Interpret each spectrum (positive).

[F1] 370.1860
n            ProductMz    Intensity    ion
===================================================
1            217.122      138          C14H17O2+
2            229.123      222          C15H17O2+
3            243.138      284          C16H19O2+
4            247.133      135          C15H19O3+
5            257.117      146          C16H17O3+
6            261.113      140          C15H17O4+
7            261.149      152          C16H21O3+
8            271.133      346          C17H19O3+ (CH9NO4 lost)
9            275.128      196          C16H19O4+ (C2H9NO3 lost)
10           289.108      177          C16H17O5+ (C2H11NO2 lost)
11           289.144      593          C17H21O4+ (CH7NO3 lost)
12           299.128      185          C18H19O4+ (H9NO3 lost)
13           307.118      222          C16H19O6+ (C2H9NO lost)
14           307.155      372          C17H23O5+ (CH5NO2 lost)
15           317.139      602          C18H21O5+ (2 H2O + NH3 lost)
16           317.176      227
17           335.113      373
18           335.150      999          C18H23O6+ (H2O + NH3 lost)
19           335.186      155
20           353.123      240
21           353.160      656          C18H25O7+ (NH3 lost)
22           370.191      180          C18H28NO7+ precursor
Result: Ion C18H28NO7+, likely [M+NH4]+ of C18H24O7; structure open. RT = 5.3 min

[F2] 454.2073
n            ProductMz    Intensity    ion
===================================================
1            241.123      193          C16H17O2+
2            267.138      201
3            299.128      203
4            309.149      228          C20H21O3+
5            313.144      269          C19H21O4+
6            327.123      203          C19H19O5+
7            327.159      346          C20H23O4+
8            337.143      218          C21H21O4+
9            341.139      234          C20H21O5+
10           345.170      244          C20H25O5+
11           355.154      533          C21H23O5+ (CH9NO4 lost)
12           359.150      234          C20H23O6+ (C2H9NO3 lost)
13           373.127      344
14           373.165      615          C21H25O6+ (CH7NO3 lost)
15           383.150      346          C22H23O6+ (H9NO3 lost)
16           391.138      227
17           391.176      372          C21H27O7+ (CH5NO2 lost)
18           401.160      837          C22H25O7+ (2 H2O + NH3 lost)
19           419.129      361
20           419.171      999          C22H27O8+ (H2O + NH3 lost)
21           437.138      229
22           437.190      511
Result: Ion C22H32NO9+, likely [M+NH4]+ of C22H28O9; structure open. Class: Prenol lipids. RT = 5.4 min

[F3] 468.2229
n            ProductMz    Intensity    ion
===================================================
1            89.060       999          C4H9O2+
2            133.086      584          C6H13O3+
3            313.144      266
4            323.165      219          C21H23O3+
5            327.123      231
6            341.138      271          C20H21O5+
7            341.176      256          C21H25O4+
8            351.159      237          C22H23O4+
9            359.150      221          C20H23O6+
10           369.133      306          C21H21O6+ (C2H13NO3 lost)
11           369.171      519          C22H25O5+ (CH9NO4 lost)
12           373.169      210
13           387.143      449          C21H23O7+ (C2H11NO2 lost)
14           387.182      462          C22H27O6+ (CH7NO3 lost)
15           397.167      355
16           405.150      390
17           415.137      446
18           415.177      665          C23H27O7+ (2 H2O + NH3 lost)
19           433.149      852
20           433.201      600
21           451.150      492
22           451.204      262
Result: Ion C23H34NO9+, likely [M+NH4]+ of C23H30O9; structure open. RT = 5.4 min

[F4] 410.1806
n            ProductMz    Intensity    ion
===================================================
1            241.122      155          C16H17O2+
2            255.139      145          C17H19O2+
3            269.118      139          C17H17O3+
4            283.134      213          C18H19O3+
5            285.149      140          C18H21O3+
6            287.128      162          C17H19O4+
7            301.144      296          C18H21O4+
8            311.128      257          C19H19O4+ (CH9NO4 lost)
9            311.165      211
10           315.123      162          C18H19O5+ (C2H9NO3 lost)
11           329.139      526          C19H21O5+ (CH7NO3 lost)
12           329.176      285
13           339.160      147
14           347.150      469          C19H23O6+ (CH5NO2 lost)
15           357.133      418          C20H21O6+ (2 H2O + NH3 lost)
16           357.171      359
17           375.144      999          C20H23O7+ (H2O + NH3 lost)
18           375.182      404
19           392.172      135
20           393.155      887          C20H25O8+ (NH3 lost)
21           393.193      160
22           410.181      239          C20H28NO8+ precursor
Result: Ion C20H28NO8+, likely [M+NH4]+ of C20H24O8; structure open. RT = 5.4 min

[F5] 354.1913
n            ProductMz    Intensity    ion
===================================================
1            173.096      146          C12H13O+
2            175.112      132          C12H15O+
3            213.128      119          C15H17O+
4            231.138      118          C15H19O2+
5            241.123      104          C16H17O2+
6            255.138      226          C17H19O2+ (CH9NO4 lost)
7            257.154      119          C17H21O2+ (CH7NO4 lost)
8            259.133      189          C16H19O3+ (C2H9NO3 lost)
9            273.113      149          C16H17O4+ (C2H11NO2 lost)
10           273.149      381          C17H21O3+ (CH7NO3 lost)
11           275.165      175          C17H23O3+ (CH5NO3 lost)
12           283.133      169          C18H19O3+ (H9NO3 lost)
13           291.123      202          C16H19O5+ (C2H9NO lost)
14           291.159      187          C17H23O4+ (CH5NO2 lost)
15           301.108      113
16           301.144      381          C18H21O4+ (2 H2O + NH3 lost)
17           319.118      307
18           319.154      654          C18H23O5+ (H2O + NH3 lost)
19           336.146      147
20           337.128      334
21           337.165      999          C18H25O6+ (NH3 lost)
22           354.193      166          C18H28NO6+ precursor
Result: Ion formula C18H28NO6+; adduct and structure open. RT = 5.4 min

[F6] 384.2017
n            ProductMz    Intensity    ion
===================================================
1            215.107      189
2            229.123      238
3            243.138      234          C16H19O2+
4            257.117      295          C16H17O3+
5            257.154      260          C17H21O2+
6            259.133      198          C16H19O3+
7            271.133      192          C17H19O3+
8            275.128      319          C16H19O4+
9            285.113      228          C17H17O4+ (C2H13NO3 lost)
10           285.149      445          C18H21O3+ (CH9NO4 lost)
11           289.144      236          C17H21O4+ (C2H9NO3 lost)
12           303.123      570          C17H19O5+ (C2H11NO2 lost)
13           303.159      654          C18H23O4+ (CH7NO3 lost)
14           313.144      312          C19H21O4+ (H9NO3 lost)
15           321.133      533          C17H21O6+ (C2H9NO lost)
16           321.170      275          C18H25O5+ (CH5NO2 lost)
17           331.118      409
18           331.154      725          C19H23O5+ (2 H2O + NH3 lost)
19           349.128      995
20           349.165      999          C19H25O6+ (H2O + NH3 lost)
21           367.138      706
22           367.177      529          C19H27O7+ (NH3 lost)
Result: Ion C19H30NO7+, likely [M+NH4]+ of C19H26O7; structure open. RT = 5.4 min

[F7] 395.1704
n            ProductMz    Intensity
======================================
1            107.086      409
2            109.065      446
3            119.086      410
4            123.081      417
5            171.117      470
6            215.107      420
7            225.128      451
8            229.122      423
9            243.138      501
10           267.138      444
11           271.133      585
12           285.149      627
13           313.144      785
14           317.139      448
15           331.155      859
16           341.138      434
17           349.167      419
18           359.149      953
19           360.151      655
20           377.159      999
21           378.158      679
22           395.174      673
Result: No annotation. RT = 5.5 min

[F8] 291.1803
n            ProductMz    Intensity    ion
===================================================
1            83.049       81           C5H7O+
2            101.060      557          C5H9O2+
3            111.044      739          C6H7O2+
4            129.055      999          C6H9O3+
5            147.065      988          C6H11O4+
6            201.112      70           C10H17O4+ (C4H10O2 lost)
Result: Ion C14H27O6+, likely [M+H]+ of C14H26O6; structure open. Class: Fatty Acyls. RT = 5.5 min

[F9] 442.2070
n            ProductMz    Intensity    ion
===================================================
1            283.134      218
2            287.129      217
3            301.145      293
4            315.124      213          C18H19O5+
5            315.160      343          C19H23O4+
6            325.145      260          C20H21O4+
7            329.140      311
8            333.135      217          C18H21O6+
9            343.118      217          C19H19O6+ (C2H13NO3 lost)
10           343.155      582          C20H23O5+ (CH9NO4 lost)
11           347.150      318          C19H23O6+ (C2H9NO3 lost)
12           361.128      347          C19H21O7+ (C2H11NO2 lost)
13           361.166      655
14           365.162      252
15           371.150      368          C21H23O6+ (H9NO3 lost)
16           379.139      305          C19H23O8+ (C2H9NO lost)
17           379.177      320
18           389.122      226
19           389.161      778          C21H25O7+ (2 H2O + NH3 lost)
20           407.132      398
21           407.172      999          C21H27O8+ (H2O + NH3 lost)
22           425.190      351
Result: Ion C21H32NO9+, likely [M+NH4]+ of C21H28O9; structure open. RT = 5.5 min

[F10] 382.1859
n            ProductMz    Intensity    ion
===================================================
1            89.060       128          C4H9O2+
2            213.127      125          C15H17O+
3            241.123      154          C16H17O2+
4            255.138      212          C17H19O2+
5            257.154      159          C17H21O2+
6            259.134      139          C16H19O3+
7            273.149      176          C17H21O3+
8            283.134      264          C18H19O3+ (CH9NO4 lost)
9            287.129      160          C17H19O4+ (C2H9NO3 lost)
10           301.145      526          C18H21O4+ (CH7NO3 lost)
11           305.139      163          C17H21O5+ (C2H7NO2 lost)
12           319.118      135          C17H19O6+ (C2H9NO lost)
13           319.155      402          C18H23O5+ (CH5NO2 lost)
14           329.139      500          C19H21O5+ (2 H2O + NH3 lost)
15           329.176      245
16           347.112      204
17           347.150      999          C19H23O6+ (H2O + NH3 lost)
18           347.187      234
19           364.178      155
20           365.123      187
21           365.161      821          C19H25O7+ (NH3 lost)
22           382.188      261          C19H28NO7+ precursor
Result: Ion formula C19H28NO7+; adduct and structure open. RT = 5.5 min

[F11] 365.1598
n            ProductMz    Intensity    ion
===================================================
1            109.065      362          C7H9O+
2            145.101      394          C11H13+
3            157.101      359          C12H13+
4            161.096      370          C11H13O+
5            171.117      437          C13H15+
6            199.112      403          C14H15O+
7            213.128      417          C15H17O+
8            227.107      354          C15H15O2+
9            241.122      561          C16H17O2+
10           255.138      542          C17H19O2+
11           259.133      410          C16H19O3+
12           283.133      481          C18H19O3+ (CH6O4 lost)
13           283.169      353
14           287.129      368          C17H19O4+ (C2H6O3 lost)
15           301.144      786          C18H21O4+ (CH2O2 + H2O lost)
16           319.155      465          C18H23O5+ (CH2O2 lost)
17           329.138      612          C19H21O5+ (2 H2O lost)
18           329.175      515
19           347.150      961          C19H23O6+ (H2O lost)
20           347.187      510
21           348.148      434
22           365.161      999          C19H25O7+ precursor
Result: Ion formula C19H25O7+; adduct and structure open. RT = 5.6 min

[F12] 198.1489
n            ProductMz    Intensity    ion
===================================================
1            109.101      41           C8H13+ (C3H7NO2 lost)
2            110.096      55           C7H12N+ (C4H8O2 lost)
3            138.091      28           C8H12NO+ (C3H8O lost)
4            152.144      209          C10H18N+ (CH2O2 lost)
5            180.138      639          C11H18NO+ (H2O lost)
6            198.149      999          C11H20NO2+ precursor
Result: Ion formula C11H20NO2+; adduct and structure open. RT = 5.6 min

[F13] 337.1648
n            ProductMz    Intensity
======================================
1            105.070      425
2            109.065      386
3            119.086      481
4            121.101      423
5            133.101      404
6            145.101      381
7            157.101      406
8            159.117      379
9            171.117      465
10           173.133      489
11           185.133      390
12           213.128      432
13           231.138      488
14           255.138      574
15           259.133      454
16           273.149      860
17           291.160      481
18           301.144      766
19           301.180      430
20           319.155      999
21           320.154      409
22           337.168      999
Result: Unknown. RT = 5.6 min

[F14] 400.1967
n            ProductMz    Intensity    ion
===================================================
1            200.143      183          C14H18N+
2            215.167      442          C15H21N+•
3            231.138      178          C15H19O2+
4            245.117      172
5            255.138      174          C17H19O2+
6            259.133      238          C16H19O3+
7            273.148      305          C17H21O3+
8            283.133      175          C18H19O3+
9            287.128      239          C17H19O4+
10           291.159      181          C17H23O4+
11           301.143      488          C18H21O4+ (CH9NO4 lost)
12           305.138      280          C17H21O5+ (C2H9NO3 lost)
13           319.117      199          C17H19O6+ (C2H11NO2 lost)
14           319.154      659          C18H23O5+ (CH7NO3 lost)
15           329.138      315          C19H21O5+ (H9NO3 lost)
16           337.128      231          C17H21O7+ (C2H9NO lost)
17           337.165      323          C18H25O6+ (CH5NO2 lost)
18           347.149      742          C19H23O6+ (2 H2O + NH3 lost)
19           347.186      201
20           365.122      284
21           365.159      999          C19H25O7+ (H2O + NH3 lost)
22           383.170      428          C19H27O8+ (NH3 lost)
Result: Ion formula C19H30NO8+; adduct and structure open. RT = 5.6 min

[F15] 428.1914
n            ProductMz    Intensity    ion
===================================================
1            241.123      201
2            259.133      203          C16H19O3+
3            283.133      225          C18H19O3+
4            287.128      290          C17H19O4+
5            301.144      324          C18H21O4+
6            305.139      211          C17H21O5+
7            315.123      261          C18H19O5+
8            319.154      241          C18H23O5+
9            329.138      404          C19H21O5+ (CH9NO4 lost)
10           329.176      323
11           333.133      313          C18H21O6+ (C2H9NO3 lost)
12           347.149      649          C19H23O6+ (CH7NO3 lost)
13           347.186      301
14           351.144      280          C18H23O7+ (C2H7NO2 lost)
15           357.133      276          C20H21O6+ (H9NO3 lost)
16           357.170      273
17           365.160      502          C19H25O7+ (CH5NO2 lost)
18           375.144      672          C20H23O7+ (2 H2O + NH3 lost)
19           375.182      449
20           393.155      999          C20H25O8+ (H2O + NH3 lost)
21           393.193      355
22           411.164      504
Result: Ion C20H30NO9+, likely [M+NH4]+ of C20H26O9; structure open. RT = 5.7 min

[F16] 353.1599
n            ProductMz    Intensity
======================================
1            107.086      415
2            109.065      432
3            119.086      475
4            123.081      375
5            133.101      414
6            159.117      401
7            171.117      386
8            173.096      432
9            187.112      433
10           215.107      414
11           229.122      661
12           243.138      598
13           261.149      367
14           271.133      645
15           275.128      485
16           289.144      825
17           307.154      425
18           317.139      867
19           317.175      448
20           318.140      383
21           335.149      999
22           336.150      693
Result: Unknown. RT = 5.7 min

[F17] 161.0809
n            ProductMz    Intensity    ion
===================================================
1            83.049       252          C5H7O+ (C2H6O3 lost)
2            97.065       120          C6H9O+ (CH2O2 + H2O lost)
3            101.060      117          C5H9O2+ (C2H4O2 lost)
4            111.044      882          C6H7O2+ (CH6O2 lost)
5            115.075      999          C6H11O2+ (CH2O2 lost)
6            129.055      400          C6H9O3+ (CH4O lost)
7            143.070      189          C7H11O3+ (H2O lost)
8            161.081      97           C7H13O4+ precursor
Result: Ion formula C7H13O4+; adduct and structure open. May be an in-source fragment. RT = 5.7 min

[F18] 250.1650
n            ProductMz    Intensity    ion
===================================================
1            83.049       65           C5H7O+
2            97.065       52           C6H9O+
3            111.044      525          C6H7O2+
4            115.075      324          C6H11O2+
5            129.054      172          C6H9O3+
6            143.070      954
7            161.081      999          C7H13O4+ (C4H11NO lost)
Result: Ion C11H24NO5+, likely [M+NH4]+ of C11H20O5; structure open. RT = 5.7 min.
Candidates for C11H20O5 [M+NH4]+, with the chance of each: 7-(4-hydroxybutoxy)-7-oxoheptanoic acid, O=C(O)CCCCCC(=O)OCCCCO (11%); 6-O-(4-hydroxybutyl) 1-O-methyl hexanedioate, COC(=O)CCCCC(=O)OCCCCO (8%); none of these (81%)

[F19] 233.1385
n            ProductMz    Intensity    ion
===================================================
1            83.049       163          C5H7O+
2            97.065       117          C6H9O+
3            101.060      83           C5H9O2+
4            111.044      999          C6H7O2+
5            115.075      789          C6H11O2+
6            129.055      460          C6H9O3+
7            143.070      933          C7H11O3+ (C4H10O2 lost)
8            161.081      959          C7H13O4+ (C4H8O lost)
Result: Ion formula C11H21O5+; adduct and structure open. RT = 5.8 min

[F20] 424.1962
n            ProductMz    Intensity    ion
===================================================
1            95.049       208          C6H7O+
2            255.138      190          C17H19O2+
3            269.153      165          C18H21O2+
4            283.133      175          C18H19O3+
5            297.149      273          C19H21O3+
6            301.144      157          C18H21O4+
7            315.159      231          C19H23O4+
8            325.144      317          C20H21O4+ (CH9NO4 lost)
9            325.181      192
10           329.139      214          C19H21O5+ (C2H9NO3 lost)
11           343.154      559          C20H23O5+ (CH7NO3 lost)
12           343.191      181
13           347.150      169          C19H23O6+ (C2H7NO2 lost)
14           353.138      160          C21H21O5+ (H9NO3 lost)
15           353.176      169
16           361.165      386          C20H25O6+ (CH5NO2 lost)
17           371.149      414          C21H23O6+ (2 H2O + NH3 lost)
18           371.187      308
19           389.160      999          C21H25O7+ (H2O + NH3 lost)
20           389.199      253
21           407.171      730          C21H27O8+ (NH3 lost)
22           424.191      160
Result: Ion C21H30NO8+, likely [M+NH4]+ of C21H26O8; structure open. RT = 5.8 min

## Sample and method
Source given for the study: environmental samples
Acquired on: Q Exactive
Study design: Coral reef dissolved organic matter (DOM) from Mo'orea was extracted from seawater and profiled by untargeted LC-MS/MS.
Method: Q Exactive LC-MS/MS, PPL extract
Material: seawater DOM (PPL extract)
Setting: coral reef, Mo'orea
Dataset: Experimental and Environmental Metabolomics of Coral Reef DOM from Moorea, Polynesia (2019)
